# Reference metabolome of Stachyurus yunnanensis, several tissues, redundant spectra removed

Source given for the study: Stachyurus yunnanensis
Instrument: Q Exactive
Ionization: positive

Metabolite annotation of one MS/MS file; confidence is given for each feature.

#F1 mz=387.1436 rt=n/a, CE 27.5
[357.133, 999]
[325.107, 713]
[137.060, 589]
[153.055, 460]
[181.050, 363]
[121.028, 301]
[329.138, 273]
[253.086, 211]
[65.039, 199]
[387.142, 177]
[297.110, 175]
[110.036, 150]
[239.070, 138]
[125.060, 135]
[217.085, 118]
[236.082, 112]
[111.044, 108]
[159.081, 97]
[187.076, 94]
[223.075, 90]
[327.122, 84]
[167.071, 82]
Ion formula C21H23O7+; adduct and structure open. Confidence 0.94.
Annotated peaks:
- 387.142: precursor
- 357.133: C20H21O6+
- 329.138: C19H21O5+
- 327.122: C19H19O5+
- 325.107: C19H17O5+
- 253.086: C16H13O3+
- 239.070: C15H11O3+
- 223.075: C15H11O2+
- 217.085: C13H13O3+
- 187.076: C12H11O2+
- 181.050: C9H9O4+
- 167.071: C9H11O3+
- 159.081: C11H11O+
- 153.055: C8H9O3+
- 137.060: C8H9O2+
- 125.060: C7H9O2+
- 121.028: C7H5O2+
- 111.044: C6H7O2+
- 110.036: C6H6O2+•
- 65.039: C5H5+

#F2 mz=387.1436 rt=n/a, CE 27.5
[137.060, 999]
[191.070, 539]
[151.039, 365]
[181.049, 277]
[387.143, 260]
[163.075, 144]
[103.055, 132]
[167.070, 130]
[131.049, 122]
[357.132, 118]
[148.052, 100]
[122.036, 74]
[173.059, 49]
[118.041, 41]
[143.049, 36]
Ion formula C21H23O7+; adduct and structure open. Confidence 1.00.
Annotated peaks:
- 387.143: precursor
- 191.070: C11H11O3+
- 181.049: C9H9O4+
- 173.059: C11H9O2+
- 167.070: C9H11O3+
- 163.075: C10H11O2+
- 151.039: C8H7O3+
- 148.052: C9H8O2+•
- 137.060: C8H9O2+
- 131.049: C9H7O+
- 103.055: C8H7+

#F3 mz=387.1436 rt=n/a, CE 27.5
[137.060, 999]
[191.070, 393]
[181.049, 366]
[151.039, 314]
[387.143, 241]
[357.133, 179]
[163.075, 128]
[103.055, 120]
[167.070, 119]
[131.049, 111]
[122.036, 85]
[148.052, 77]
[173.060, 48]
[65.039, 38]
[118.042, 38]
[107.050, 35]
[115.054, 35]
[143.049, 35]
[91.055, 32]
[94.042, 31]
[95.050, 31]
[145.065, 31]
Ion formula C21H23O7+; adduct and structure open. Confidence 1.00.
Annotated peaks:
- 387.143: precursor
- 357.133: C20H21O6+
- 191.070: C11H11O3+
- 181.049: C9H9O4+
- 173.060: C11H9O2+
- 167.070: C9H11O3+
- 163.075: C10H11O2+
- 151.039: C8H7O3+
- 137.060: C8H9O2+
- 131.049: C9H7O+
- 103.055: C8H7+

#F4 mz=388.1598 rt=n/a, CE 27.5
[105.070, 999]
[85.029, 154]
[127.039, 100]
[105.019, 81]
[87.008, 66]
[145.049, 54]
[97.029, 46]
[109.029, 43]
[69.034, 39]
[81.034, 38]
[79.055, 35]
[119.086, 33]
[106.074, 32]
C17H26NO9+; most likely C17H22O9 as [M+NH4]+. No structure assigned. Confidence 0.96.
Annotated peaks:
- 145.049: C6H9O4+
- 127.039: C6H7O3+
- 109.029: C6H5O2+
- 105.070: C8H9+
- 105.019: C3H5O4+
- 97.029: C5H5O2+
- 87.008: C3H3O3+
- 85.029: C4H5O2+
Ranked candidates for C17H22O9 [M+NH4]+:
- CC(OC1OC(COC(=O)CC(=O)O)C(O)C(O)C1O)c1ccccc1 (in silico) (19%)
- O=C(O)CC(=O)OCC1OC(OCCc2ccccc2)C(O)C(O)C1O (in silico) (3%)
- not listed (78%)

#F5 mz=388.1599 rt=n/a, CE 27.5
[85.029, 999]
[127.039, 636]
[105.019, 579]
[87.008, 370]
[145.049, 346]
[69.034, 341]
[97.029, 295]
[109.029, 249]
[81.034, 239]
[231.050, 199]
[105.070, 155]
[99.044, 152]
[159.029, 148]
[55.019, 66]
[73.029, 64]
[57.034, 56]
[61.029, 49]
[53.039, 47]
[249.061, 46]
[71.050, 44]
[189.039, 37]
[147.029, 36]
C17H26NO9+; most likely C17H22O9 as [M+NH4]+. No structure assigned. Class: Organooxygen compounds. Confidence 0.99.
Annotated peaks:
- 249.061: C9H13O8+
- 231.050: C9H11O7+
- 159.029: C6H7O5+
- 145.049: C6H9O4+
- 127.039: C6H7O3+
- 109.029: C6H5O2+
- 105.070: C8H9+
- 105.019: C3H5O4+
- 99.044: C5H7O2+
- 97.029: C5H5O2+
- 87.008: C3H3O3+
- 85.029: C4H5O2+
- 81.034: C5H5O+
- 73.029: C3H5O2+
- 71.050: C4H7O+
- 69.034: C4H5O+
- 61.029: C2H5O2+
- 57.034: C3H5O+
- 55.019: C3H3O+
- 53.039: C4H5+
Ranked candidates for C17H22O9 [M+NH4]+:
- O=C(O)CC(=O)OCC1OC(OCCc2ccccc2)C(O)C(O)C1O (in silico) (15%)
- not listed (85%)

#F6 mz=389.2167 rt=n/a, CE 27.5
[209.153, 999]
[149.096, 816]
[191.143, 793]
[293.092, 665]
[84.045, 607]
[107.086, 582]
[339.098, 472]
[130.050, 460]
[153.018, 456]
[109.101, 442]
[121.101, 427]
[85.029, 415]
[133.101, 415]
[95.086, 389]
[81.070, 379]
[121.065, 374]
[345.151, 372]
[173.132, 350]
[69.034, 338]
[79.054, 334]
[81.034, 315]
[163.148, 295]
C19H33O8+; most likely C19H32O8 as [M+H]+. No structure assigned. Confidence 0.93.
Annotated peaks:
- 209.153: C13H21O2+
- 191.143: C13H19O+
- 163.148: C12H19+
- 153.018: C7H5O4+
- 149.096: C10H13O+
- 133.101: C10H13+
- 121.101: C9H13+
- 121.065: C8H9O+
- 109.101: C8H13+
- 107.086: C8H11+
- 95.086: C7H11+
- 85.029: C4H5O2+
- 81.070: C6H9+
- 81.034: C5H5O+
- 79.054: C6H7+
- 69.034: C4H5O+

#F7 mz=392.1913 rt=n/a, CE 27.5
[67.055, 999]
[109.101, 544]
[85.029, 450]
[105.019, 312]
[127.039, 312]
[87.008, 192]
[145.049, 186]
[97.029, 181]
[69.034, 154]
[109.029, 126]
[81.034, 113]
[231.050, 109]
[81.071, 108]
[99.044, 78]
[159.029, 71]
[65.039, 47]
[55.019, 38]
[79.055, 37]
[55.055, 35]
C17H30NO9+; most likely C17H26O9 as [M+NH4]+. No structure assigned. Class: Fatty Acyls. Confidence 0.99.
Annotated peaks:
- 231.050: C9H11O7+
- 159.029: C6H7O5+
- 145.049: C6H9O4+
- 127.039: C6H7O3+
- 109.101: C8H13+
- 109.029: C6H5O2+
- 105.019: C3H5O4+
- 99.044: C5H7O2+
- 97.029: C5H5O2+
- 87.008: C3H3O3+
- 85.029: C4H5O2+
- 81.071: C6H9+
- 81.034: C5H5O+
- 69.034: C4H5O+
- 67.055: C5H7+
- 65.039: C5H5+

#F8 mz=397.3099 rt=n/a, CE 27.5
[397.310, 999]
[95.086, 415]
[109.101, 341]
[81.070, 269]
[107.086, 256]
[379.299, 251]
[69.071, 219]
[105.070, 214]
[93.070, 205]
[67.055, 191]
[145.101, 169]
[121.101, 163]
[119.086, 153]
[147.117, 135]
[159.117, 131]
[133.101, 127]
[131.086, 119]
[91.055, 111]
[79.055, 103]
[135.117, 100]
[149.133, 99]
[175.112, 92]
Ion formula C27H41O2+; adduct and structure open. Class: Steroids and steroid derivatives. Confidence 1.00.
Annotated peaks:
- 397.310: precursor
- 379.299: C27H39O+
- 175.112: C12H15O+
- 159.117: C12H15+
- 149.133: C11H17+
- 147.117: C11H15+
- 145.101: C11H13+
- 135.117: C10H15+
- 133.101: C10H13+
- 131.086: C10H11+
- 121.101: C9H13+
- 119.086: C9H11+
- 109.101: C8H13+
- 107.086: C8H11+
- 105.070: C8H9+
- 95.086: C7H11+
- 93.070: C7H9+
- 91.055: C7H7+
- 81.070: C6H9+
- 79.055: C6H7+
- 69.071: C5H9+
- 67.055: C5H7+

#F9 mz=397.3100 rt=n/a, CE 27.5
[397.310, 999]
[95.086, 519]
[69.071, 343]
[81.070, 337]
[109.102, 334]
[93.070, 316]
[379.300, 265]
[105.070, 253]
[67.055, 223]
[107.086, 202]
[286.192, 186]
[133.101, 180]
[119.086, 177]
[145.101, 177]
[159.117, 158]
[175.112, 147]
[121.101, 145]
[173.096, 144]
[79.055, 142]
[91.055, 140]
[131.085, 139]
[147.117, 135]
Ion formula C27H41O2+; adduct and structure open. Class: Steroids and steroid derivatives. Confidence 1.00.
Annotated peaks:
- 397.310: precursor
- 379.300: C27H39O+
- 286.192: C19H26O2+•
- 175.112: C12H15O+
- 173.096: C12H13O+
- 159.117: C12H15+
- 147.117: C11H15+
- 145.101: C11H13+
- 133.101: C10H13+
- 131.085: C10H11+
- 121.101: C9H13+
- 119.086: C9H11+
- 109.102: C8H13+
- 107.086: C8H11+
- 105.070: C8H9+
- 95.086: C7H11+
- 93.070: C7H9+
- 91.055: C7H7+
- 81.070: C6H9+
- 79.055: C6H7+
- 69.071: C5H9+
- 67.055: C5H7+

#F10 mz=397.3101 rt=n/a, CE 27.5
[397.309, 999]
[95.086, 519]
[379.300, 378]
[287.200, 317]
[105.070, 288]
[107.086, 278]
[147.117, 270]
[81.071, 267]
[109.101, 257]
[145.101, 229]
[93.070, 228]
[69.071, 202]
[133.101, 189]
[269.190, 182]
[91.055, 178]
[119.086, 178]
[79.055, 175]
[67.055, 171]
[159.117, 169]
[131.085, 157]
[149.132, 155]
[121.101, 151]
Ion formula C27H41O2+; adduct and structure open. Class: Steroids and steroid derivatives. Confidence 1.00.
Annotated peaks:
- 397.309: precursor
- 379.300: C27H39O+
- 287.200: C19H27O2+
- 269.190: C19H25O+
- 159.117: C12H15+
- 149.132: C11H17+
- 147.117: C11H15+
- 145.101: C11H13+
- 133.101: C10H13+
- 131.085: C10H11+
- 121.101: C9H13+
- 119.086: C9H11+
- 109.101: C8H13+
- 107.086: C8H11+
- 105.070: C8H9+
- 95.086: C7H11+
- 93.070: C7H9+
- 91.055: C7H7+
- 81.071: C6H9+
- 79.055: C6H7+
- 69.071: C5H9+
- 67.055: C5H7+

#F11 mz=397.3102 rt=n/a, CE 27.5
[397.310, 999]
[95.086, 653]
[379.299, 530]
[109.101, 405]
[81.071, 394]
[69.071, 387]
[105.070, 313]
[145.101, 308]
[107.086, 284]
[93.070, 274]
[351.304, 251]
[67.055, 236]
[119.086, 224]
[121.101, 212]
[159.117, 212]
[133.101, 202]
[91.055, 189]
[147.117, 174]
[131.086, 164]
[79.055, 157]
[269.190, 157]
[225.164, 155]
Ion formula C27H41O2+; adduct and structure open. Class: Steroids and steroid derivatives. Confidence 1.00.
Annotated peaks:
- 397.310: precursor
- 379.299: C27H39O+
- 351.304: C26H39+
- 269.190: C19H25O+
- 225.164: C17H21+
- 159.117: C12H15+
- 147.117: C11H15+
- 145.101: C11H13+
- 133.101: C10H13+
- 131.086: C10H11+
- 121.101: C9H13+
- 119.086: C9H11+
- 109.101: C8H13+
- 107.086: C8H11+
- 105.070: C8H9+
- 95.086: C7H11+
- 93.070: C7H9+
- 91.055: C7H7+
- 81.071: C6H9+
- 79.055: C6H7+
- 69.071: C5H9+
- 67.055: C5H7+

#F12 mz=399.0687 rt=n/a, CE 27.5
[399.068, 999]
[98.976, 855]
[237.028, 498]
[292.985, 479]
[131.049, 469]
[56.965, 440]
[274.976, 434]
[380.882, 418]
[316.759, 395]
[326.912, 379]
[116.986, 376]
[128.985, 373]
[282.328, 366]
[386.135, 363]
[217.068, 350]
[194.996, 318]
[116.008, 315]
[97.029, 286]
No confident match or formula.
